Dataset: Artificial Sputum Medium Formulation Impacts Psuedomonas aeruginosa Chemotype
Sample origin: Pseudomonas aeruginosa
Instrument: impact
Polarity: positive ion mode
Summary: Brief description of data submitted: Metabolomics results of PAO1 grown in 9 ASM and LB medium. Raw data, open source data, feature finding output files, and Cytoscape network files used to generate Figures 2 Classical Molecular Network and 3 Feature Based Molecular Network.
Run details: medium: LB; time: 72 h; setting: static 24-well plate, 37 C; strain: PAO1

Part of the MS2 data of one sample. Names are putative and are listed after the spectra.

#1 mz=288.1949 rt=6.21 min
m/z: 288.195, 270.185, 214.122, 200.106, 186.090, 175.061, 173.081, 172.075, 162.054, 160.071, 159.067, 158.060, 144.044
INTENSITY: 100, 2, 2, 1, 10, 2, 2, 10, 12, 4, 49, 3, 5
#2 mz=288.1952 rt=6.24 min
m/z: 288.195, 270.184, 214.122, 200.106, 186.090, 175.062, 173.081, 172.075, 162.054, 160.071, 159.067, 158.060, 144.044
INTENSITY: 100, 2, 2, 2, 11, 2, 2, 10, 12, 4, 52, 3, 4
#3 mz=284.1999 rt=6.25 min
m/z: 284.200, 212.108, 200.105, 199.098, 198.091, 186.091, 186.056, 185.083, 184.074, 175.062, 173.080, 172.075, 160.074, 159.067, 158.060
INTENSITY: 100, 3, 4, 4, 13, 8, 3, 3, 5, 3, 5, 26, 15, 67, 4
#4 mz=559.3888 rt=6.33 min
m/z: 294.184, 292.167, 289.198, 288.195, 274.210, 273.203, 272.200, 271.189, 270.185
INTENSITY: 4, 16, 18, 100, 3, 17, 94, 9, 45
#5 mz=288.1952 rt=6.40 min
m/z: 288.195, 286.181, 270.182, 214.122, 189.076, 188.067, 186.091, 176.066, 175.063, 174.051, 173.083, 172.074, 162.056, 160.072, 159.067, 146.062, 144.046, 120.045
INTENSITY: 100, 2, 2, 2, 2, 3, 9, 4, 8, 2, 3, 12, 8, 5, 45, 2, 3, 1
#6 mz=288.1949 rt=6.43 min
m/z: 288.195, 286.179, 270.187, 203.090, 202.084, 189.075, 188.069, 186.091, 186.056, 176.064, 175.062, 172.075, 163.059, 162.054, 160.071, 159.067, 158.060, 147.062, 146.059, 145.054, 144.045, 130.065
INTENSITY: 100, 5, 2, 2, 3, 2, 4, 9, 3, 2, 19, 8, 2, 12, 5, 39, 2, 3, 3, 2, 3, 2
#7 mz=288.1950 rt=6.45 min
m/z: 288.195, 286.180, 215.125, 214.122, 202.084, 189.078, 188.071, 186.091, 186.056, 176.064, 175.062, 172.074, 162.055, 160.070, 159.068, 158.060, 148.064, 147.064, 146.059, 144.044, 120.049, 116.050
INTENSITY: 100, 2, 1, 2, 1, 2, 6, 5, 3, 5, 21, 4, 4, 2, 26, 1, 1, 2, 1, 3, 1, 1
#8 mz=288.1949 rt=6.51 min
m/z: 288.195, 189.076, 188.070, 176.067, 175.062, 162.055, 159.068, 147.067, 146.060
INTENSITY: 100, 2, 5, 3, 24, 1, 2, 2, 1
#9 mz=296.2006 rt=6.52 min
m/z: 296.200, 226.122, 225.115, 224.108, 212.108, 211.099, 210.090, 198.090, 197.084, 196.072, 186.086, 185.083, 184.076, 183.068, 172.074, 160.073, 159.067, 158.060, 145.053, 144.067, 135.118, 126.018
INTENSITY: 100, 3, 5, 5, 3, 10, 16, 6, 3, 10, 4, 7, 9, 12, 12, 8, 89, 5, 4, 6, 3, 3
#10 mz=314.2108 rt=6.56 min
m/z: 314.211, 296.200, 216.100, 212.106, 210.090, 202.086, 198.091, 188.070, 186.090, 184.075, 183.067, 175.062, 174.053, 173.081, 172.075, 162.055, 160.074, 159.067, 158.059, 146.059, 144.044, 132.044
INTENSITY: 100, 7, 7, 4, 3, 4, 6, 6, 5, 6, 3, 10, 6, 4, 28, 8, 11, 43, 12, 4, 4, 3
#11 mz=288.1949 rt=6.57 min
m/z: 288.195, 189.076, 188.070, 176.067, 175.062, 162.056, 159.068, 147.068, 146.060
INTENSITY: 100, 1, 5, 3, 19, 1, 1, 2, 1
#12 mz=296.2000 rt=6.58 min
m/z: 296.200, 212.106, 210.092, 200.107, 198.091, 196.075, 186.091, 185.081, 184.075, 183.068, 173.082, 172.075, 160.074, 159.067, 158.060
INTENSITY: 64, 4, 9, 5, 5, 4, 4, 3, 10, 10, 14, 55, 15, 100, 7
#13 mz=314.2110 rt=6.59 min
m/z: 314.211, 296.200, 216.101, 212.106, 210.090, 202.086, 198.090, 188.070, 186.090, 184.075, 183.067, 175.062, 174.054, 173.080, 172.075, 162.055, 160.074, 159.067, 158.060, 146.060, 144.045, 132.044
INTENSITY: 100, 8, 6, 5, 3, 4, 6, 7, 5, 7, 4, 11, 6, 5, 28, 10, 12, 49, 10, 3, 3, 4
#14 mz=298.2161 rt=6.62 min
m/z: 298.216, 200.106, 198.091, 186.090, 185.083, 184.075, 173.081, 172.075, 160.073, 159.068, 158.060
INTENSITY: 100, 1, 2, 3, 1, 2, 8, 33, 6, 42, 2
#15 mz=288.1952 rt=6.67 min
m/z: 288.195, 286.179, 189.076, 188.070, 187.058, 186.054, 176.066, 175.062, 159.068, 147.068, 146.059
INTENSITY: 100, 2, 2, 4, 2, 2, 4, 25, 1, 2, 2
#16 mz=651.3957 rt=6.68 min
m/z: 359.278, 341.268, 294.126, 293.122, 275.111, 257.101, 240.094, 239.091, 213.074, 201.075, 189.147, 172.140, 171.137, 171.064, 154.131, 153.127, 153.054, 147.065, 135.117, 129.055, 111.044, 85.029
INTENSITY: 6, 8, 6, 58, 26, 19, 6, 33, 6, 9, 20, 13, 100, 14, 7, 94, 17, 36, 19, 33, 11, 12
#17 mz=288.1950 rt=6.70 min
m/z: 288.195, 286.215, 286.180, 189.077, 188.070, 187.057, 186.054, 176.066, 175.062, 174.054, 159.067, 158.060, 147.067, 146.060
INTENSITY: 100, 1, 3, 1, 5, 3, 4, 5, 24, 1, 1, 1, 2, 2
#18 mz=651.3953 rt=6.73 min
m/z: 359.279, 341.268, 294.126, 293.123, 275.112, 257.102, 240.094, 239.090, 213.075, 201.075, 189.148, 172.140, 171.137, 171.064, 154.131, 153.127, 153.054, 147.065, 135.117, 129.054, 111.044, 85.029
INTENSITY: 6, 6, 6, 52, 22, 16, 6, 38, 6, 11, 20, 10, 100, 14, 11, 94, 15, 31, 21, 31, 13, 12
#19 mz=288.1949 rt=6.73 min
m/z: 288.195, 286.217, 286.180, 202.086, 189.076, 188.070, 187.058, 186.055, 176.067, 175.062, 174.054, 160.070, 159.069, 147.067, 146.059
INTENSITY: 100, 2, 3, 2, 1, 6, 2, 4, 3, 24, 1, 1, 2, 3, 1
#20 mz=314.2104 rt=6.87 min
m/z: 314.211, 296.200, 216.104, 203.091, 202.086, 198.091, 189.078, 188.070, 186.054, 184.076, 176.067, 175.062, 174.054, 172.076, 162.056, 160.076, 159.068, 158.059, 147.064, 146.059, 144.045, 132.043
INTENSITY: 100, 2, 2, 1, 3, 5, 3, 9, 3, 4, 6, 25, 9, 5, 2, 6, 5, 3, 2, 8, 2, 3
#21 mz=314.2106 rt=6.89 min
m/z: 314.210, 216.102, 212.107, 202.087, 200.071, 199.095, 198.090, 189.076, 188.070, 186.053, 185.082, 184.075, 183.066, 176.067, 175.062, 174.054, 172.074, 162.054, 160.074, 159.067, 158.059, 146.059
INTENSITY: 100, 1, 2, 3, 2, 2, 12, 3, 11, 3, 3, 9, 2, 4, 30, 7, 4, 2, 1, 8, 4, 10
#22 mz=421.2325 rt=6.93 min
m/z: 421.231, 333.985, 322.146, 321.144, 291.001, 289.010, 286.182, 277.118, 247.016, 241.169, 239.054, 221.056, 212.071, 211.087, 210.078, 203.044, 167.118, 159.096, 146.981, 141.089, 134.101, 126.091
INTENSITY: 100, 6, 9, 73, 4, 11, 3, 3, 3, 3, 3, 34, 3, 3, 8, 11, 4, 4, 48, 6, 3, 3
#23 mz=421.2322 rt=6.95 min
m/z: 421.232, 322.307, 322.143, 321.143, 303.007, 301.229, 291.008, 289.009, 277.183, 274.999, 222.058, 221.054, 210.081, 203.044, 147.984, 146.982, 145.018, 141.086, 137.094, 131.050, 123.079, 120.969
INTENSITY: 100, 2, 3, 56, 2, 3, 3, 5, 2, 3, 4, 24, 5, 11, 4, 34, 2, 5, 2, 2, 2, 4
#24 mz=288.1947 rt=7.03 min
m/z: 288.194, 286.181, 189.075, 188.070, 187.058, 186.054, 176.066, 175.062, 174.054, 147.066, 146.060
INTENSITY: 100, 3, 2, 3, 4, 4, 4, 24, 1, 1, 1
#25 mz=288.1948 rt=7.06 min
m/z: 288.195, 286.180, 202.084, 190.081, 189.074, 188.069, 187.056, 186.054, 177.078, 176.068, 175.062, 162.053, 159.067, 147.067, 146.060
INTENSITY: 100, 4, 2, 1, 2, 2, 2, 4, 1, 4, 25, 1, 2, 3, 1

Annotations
1 (288.1949): Composition C18H26NO2+; not identified further.
Annotated peaks: 144.044 = C9H6NO+; 158.060 = C10H8NO+; 159.067 = C10H9NO+•; 162.054 = C9H8NO2+; 172.075 = C11H10NO+; 186.090 = C12H12NO+; 288.195 = C18H26NO2+ precursor
2 (288.1952): Composition C18H26NO2+; not identified further.
Annotated peaks: 144.044 = C9H6NO+; 158.060 = C10H8NO+; 159.067 = C10H9NO+•; 162.054 = C9H8NO2+; 172.075 = C11H10NO+; 186.090 = C12H12NO+; 270.184 = C18H24NO+ loss of H2O; 288.195 = C18H26NO2+ precursor
3 (284.1999): Ion C19H26NO+, likely [M+H]+ of C19H25NO; structure open.
Possible structures for C19H25NO [M+H]+ (probability): CCCCCCCC=CCc1cc(=O)c2ccccc2[nH]1 (in silico) (0.10); other (0.90)
Annotated peaks: 158.060 = C10H8NO+; 159.067 = C10H9NO+•; 160.074 = C10H10NO+; 172.075 = C11H10NO+; 186.091 = C12H12NO+ loss of C7H14; 198.091 = C13H12NO+ loss of C6H14; 284.200 = C19H26NO+ precursor
4 (559.3888): Unknown.
5 (288.1952): Composition C18H26NO2+; not identified further. Class: Quinolines and derivatives.
Annotated peaks: 159.067 = C10H9NO+•; 162.056 = C9H8NO2+; 172.074 = C11H10NO+; 175.063 = C10H9NO2+•; 186.091 = C12H12NO+; 214.122 = C14H16NO+ loss of C4H10O; 288.195 = C18H26NO2+ precursor
6 (288.1949): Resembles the [M+H]+ spectrum of a known compound (CCCCCCCCCc1c(C)c(O)c2ccccc2[n+]1[O-], m/z 302.2115); the precursor differs by -CH2. That gives C18H25NO2 ([M+H]+). The formula is firmer than the structure.
Annotated peaks: 130.065 = C9H8N+; 146.059 = C9H8NO+; 158.060 = C10H8NO+; 159.067 = C10H9NO+•; 162.054 = C9H8NO2+; 172.075 = C11H10NO+; 175.062 = C10H9NO2+•; 186.091 = C12H12NO+; 188.069 = C11H10NO2+; 288.195 = C18H26NO2+ precursor
7 (288.1950): Composition C18H26NO2+; not identified further. Class: Quinolines and derivatives.
Annotated peaks: 116.050 = C8H6N+; 144.044 = C9H6NO+; 146.059 = C9H8NO+; 159.068 = C10H9NO+•; 162.055 = C9H8NO2+; 175.062 = C10H9NO2+•; 186.091 = C12H12NO+; 188.071 = C11H10NO2+; 214.122 = C14H16NO+ loss of C4H10O; 288.195 = C18H26NO2+ precursor
8 (288.1949): Composition C18H26NO2+; not identified further. Class: Quinolines and derivatives.
Annotated peaks: 146.060 = C9H8NO+; 175.062 = C10H9NO2+•; 188.070 = C11H10NO2+; 288.195 = C18H26NO2+ precursor
9 (296.2006): Composition C20H26NO+; not identified further.
Annotated peaks: 158.060 = C10H8NO+; 159.067 = C10H9NO+•; 172.074 = C11H10NO+; 183.068 = C12H9NO+•; 184.076 = C12H10NO+; 198.090 = C13H12NO+ loss of C7H14; 210.090 = C14H12NO+ loss of C6H14; 211.099 = C14H13NO+•; 296.200 = C20H26NO+ precursor
10 (314.2108): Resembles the [M+H]+ spectrum of a known compound (CCCCCC=CCc1c(C)c(O)c2ccccc2[n+]1[O-], m/z 286.1802); the precursor differs by +C2H4. That gives C20H27NO2 ([M+H]+). The formula is firmer than the structure.
Annotated peaks: 132.044 = C8H6NO+; 144.044 = C9H6NO+; 146.059 = C9H8NO+; 158.059 = C10H8NO+; 159.067 = C10H9NO+•; 162.055 = C9H8NO2+; 172.075 = C11H10NO+; 174.053 = C10H8NO2+; 175.062 = C10H9NO2+•; 184.075 = C12H10NO+; 186.090 = C12H12NO+; 188.070 = C11H10NO2+; 198.091 = C13H12NO+; 202.086 = C12H12NO2+; 212.106 = C14H14NO+; 216.100 = C13H14NO2+ loss of C7H14; 296.200 = C20H26NO+ loss of H2O; 314.211 = C20H28NO2+ precursor
11 (288.1949): Composition C18H26NO2+; not identified further.
Annotated peaks: 175.062 = C10H9NO2+•; 188.070 = C11H10NO2+; 288.195 = C18H26NO2+ precursor
12 (296.2000): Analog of 2-(hept-2-en-1-yl)quinolin-4(1H)-one (CCCCC=CCc1cc(=O)c2ccccc2[nH]1); mass difference +54.0470, +C4H6. Likely C20H25NO, observed as [M+H]+. The link is tentative.
Annotated peaks: 158.060 = C10H8NO+; 159.067 = C10H9NO+•; 172.075 = C11H10NO+; 173.082 = C11H11NO+•; 184.075 = C12H10NO+; 186.091 = C12H12NO+; 198.091 = C13H12NO+ loss of C7H14; 200.107 = C13H14NO+ loss of C7H12; 212.106 = C14H14NO+ loss of C6H12; 296.200 = C20H26NO+ precursor
13 (314.2110): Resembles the [M+H]+ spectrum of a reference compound (CCCCCC=CCc1c(C)c(O)c2ccccc2[n+]1[O-], m/z 286.1802); the precursor differs by +C2H4. Formula C20H27NO2, [M+H]+. The scaffold is a hypothesis.
Annotated peaks: 132.044 = C8H6NO+; 144.045 = C9H6NO+; 146.060 = C9H8NO+; 158.060 = C10H8NO+; 159.067 = C10H9NO+•; 162.055 = C9H8NO2+; 172.075 = C11H10NO+; 174.054 = C10H8NO2+; 175.062 = C10H9NO2+•; 184.075 = C12H10NO+; 186.090 = C12H12NO+; 188.070 = C11H10NO2+; 198.090 = C13H12NO+; 202.086 = C12H12NO2+; 212.106 = C14H14NO+; 216.101 = C13H14NO2+ loss of C7H14; 296.200 = C20H26NO+ loss of H2O; 314.211 = C20H28NO2+ precursor
14 (298.2161): [M+H]+ of C20H27NO; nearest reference CCCCCCCCC=CCc1cc(=O)c2ccccc2[nH]1, or a close isomer. Chain, branch and double-bond positions are not determined.
Annotated peaks: 158.060 = C10H8NO+; 159.068 = C10H9NO+•; 172.075 = C11H10NO+; 184.075 = C12H10NO+; 186.090 = C12H12NO+; 198.091 = C13H12NO+; 200.106 = C13H14NO+ loss of C7H14; 298.216 = C20H28NO+ precursor
15 (288.1952): Composition C18H26NO2+; not identified further.
Annotated peaks: 146.059 = C9H8NO+; 175.062 = C10H9NO2+•; 188.070 = C11H10NO2+; 288.195 = C18H26NO2+ precursor
16 (651.3957): Ion C32H59O13+, likely [M+H]+ of C32H58O13; structure open. Class: Fatty Acyls.
Possible structures for C32H58O13 [M+H]+ (probability): Rha-Rha-C10-C10, CCCCCCCC(CC(=O)O)OC(=O)CC(CCCCCCC)OC1OC(C)C(O)C(O)C1OC1OC(C)C(O)C(O)C1O (0.49); CCCCCCCC(CC(=O)O)OC(=O)CC(CCCCCCC)OC1OC(C)C(O)C(OC2OC(C)C(O)C(O)C2O)C1O (0.08); other (0.43)
Annotated peaks: 85.029 = C4H5O2+; 111.044 = C6H7O2+; 129.055 = C6H9O3+; 135.117 = C10H15+; 147.065 = C6H11O4+; 153.054 = C8H9O3+; 153.127 = C10H17O+; 171.064 = C8H11O4+; 171.137 = C10H19O2+; 189.147 = C10H21O3+; 201.075 = C9H13O5+; 213.074 = C10H13O5+; 239.091 = C12H15O5+; 257.101 = C12H17O6+; 275.111 = C12H19O7+; 293.122 = C12H21O8+; 341.268 = C20H37O4+; 359.278 = C20H39O5+
17 (288.1950): Composition C18H26NO2+; not identified further.
Annotated peaks: 146.060 = C9H8NO+; 174.054 = C10H8NO2+; 175.062 = C10H9NO2+•; 188.070 = C11H10NO2+; 288.195 = C18H26NO2+ precursor
18 (651.3953): Ion C32H59O13+, likely [M+H]+ of C32H58O13; structure open. Class: Fatty Acyls.
Possible structures for C32H58O13 [M+H]+ (probability): Rha-Rha-C10-C10, CCCCCCCC(CC(=O)O)OC(=O)CC(CCCCCCC)OC1OC(C)C(O)C(O)C1OC1OC(C)C(O)C(O)C1O (0.49); CCCCCCCC(CC(=O)O)OC(=O)CC(CCCCCCC)OC1OC(C)C(O)C(OC2OC(C)C(O)C(O)C2O)C1O (0.08); other (0.43)
Annotated peaks: 85.029 = C4H5O2+; 111.044 = C6H7O2+; 129.054 = C6H9O3+; 135.117 = C10H15+; 147.065 = C6H11O4+; 153.054 = C8H9O3+; 153.127 = C10H17O+; 171.064 = C8H11O4+; 171.137 = C10H19O2+; 189.148 = C10H21O3+; 201.075 = C9H13O5+; 213.075 = C10H13O5+; 239.090 = C12H15O5+; 257.102 = C12H17O6+; 275.112 = C12H19O7+; 293.123 = C12H21O8+; 341.268 = C20H37O4+; 359.279 = C20H39O5+
19 (288.1949): Composition C18H26NO2+; not identified further.
Annotated peaks: 146.059 = C9H8NO+; 147.067 = C9H9NO+•; 174.054 = C10H8NO2+; 175.062 = C10H9NO2+•; 188.070 = C11H10NO2+; 202.086 = C12H12NO2+ loss of C6H14; 288.195 = C18H26NO2+ precursor
20 (314.2104): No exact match. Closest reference: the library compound, CCCCCC=CCc1c(C)c(O)c2ccccc2[n+]1[O-] ([M+H]+ 286.1802), shifted by +28.0313 (+C2H4). Likely C20H27NO2, observed as [M+H]+. Treat the relationship as a lead only.
Annotated peaks: 144.045 = C9H6NO+; 146.059 = C9H8NO+; 158.059 = C10H8NO+; 159.068 = C10H9NO+•; 160.076 = C10H10NO+; 172.076 = C11H10NO+; 174.054 = C10H8NO2+; 175.062 = C10H9NO2+•; 184.076 = C12H10NO+; 186.054 = C11H8NO2+; 188.070 = C11H10NO2+; 189.078 = C11H11NO2+•; 198.091 = C13H12NO+; 202.086 = C12H12NO2+; 296.200 = C20H26NO+ loss of H2O; 314.211 = C20H28NO2+ precursor
21 (314.2106): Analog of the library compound (CCCCCC=CCc1c(C)c(O)c2ccccc2[n+]1[O-]); mass difference +28.0313, +C2H4. Likely C20H27NO2, observed as [M+H]+. The link is tentative.
Annotated peaks: 146.059 = C9H8NO+; 158.059 = C10H8NO+; 159.067 = C10H9NO+•; 162.054 = C9H8NO2+; 174.054 = C10H8NO2+; 175.062 = C10H9NO2+•; 184.075 = C12H10NO+; 188.070 = C11H10NO2+; 198.090 = C13H12NO+; 202.087 = C12H12NO2+; 212.107 = C14H14NO+; 216.102 = C13H14NO2+ loss of C7H14; 314.210 = C20H28NO2+ precursor
22 (421.2325): [M+Na]+ of C18H39O7P. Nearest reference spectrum Tri(butoxyethyl)phosphate, CCCCOCCOP(=O)(OCCOCCCC)OCCOCCCC; the fit is partial, so an isomer is as likely.
Annotated peaks: 141.089 = C6H14NaO2+; 146.981 = C2H5NaO4P+; 203.044 = C6H13NaO4P+; 321.144 = C12H27NaO6P+; 421.231 = C18H39NaO7P+ precursor
23 (421.2322): Ion C18H39NaO7P+, likely [M+Na]+ of C18H39O7P; structure open.
Possible structures for C18H39O7P [M+Na]+ (probability): Tri(butoxyethyl)phosphate, CCCCOCCOP(=O)(OCCOCCCC)OCCOCCCC (0.17); other (0.83)
Annotated peaks: 120.969 = C2H2O4P+; 146.982 = C2H5NaO4P+; 203.044 = C6H13NaO4P+; 221.054 = C6H15NaO5P+; 321.143 = C12H27NaO6P+; 421.232 = C18H39NaO7P+ precursor
24 (288.1947): Composition C18H26NO2+; not identified further. Class: Quinolines and derivatives.
Annotated peaks: 146.060 = C9H8NO+; 174.054 = C10H8NO2+; 175.062 = C10H9NO2+•; 188.070 = C11H10NO2+; 288.194 = C18H26NO2+ precursor
25 (288.1948): Composition C18H26NO2+; not identified further.
Annotated peaks: 146.060 = C9H8NO+; 147.067 = C9H9NO+•; 162.053 = C9H8NO2+; 175.062 = C10H9NO2+•; 188.069 = C11H10NO2+; 202.084 = C12H12NO2+ loss of C6H14; 288.195 = C18H26NO2+ precursor
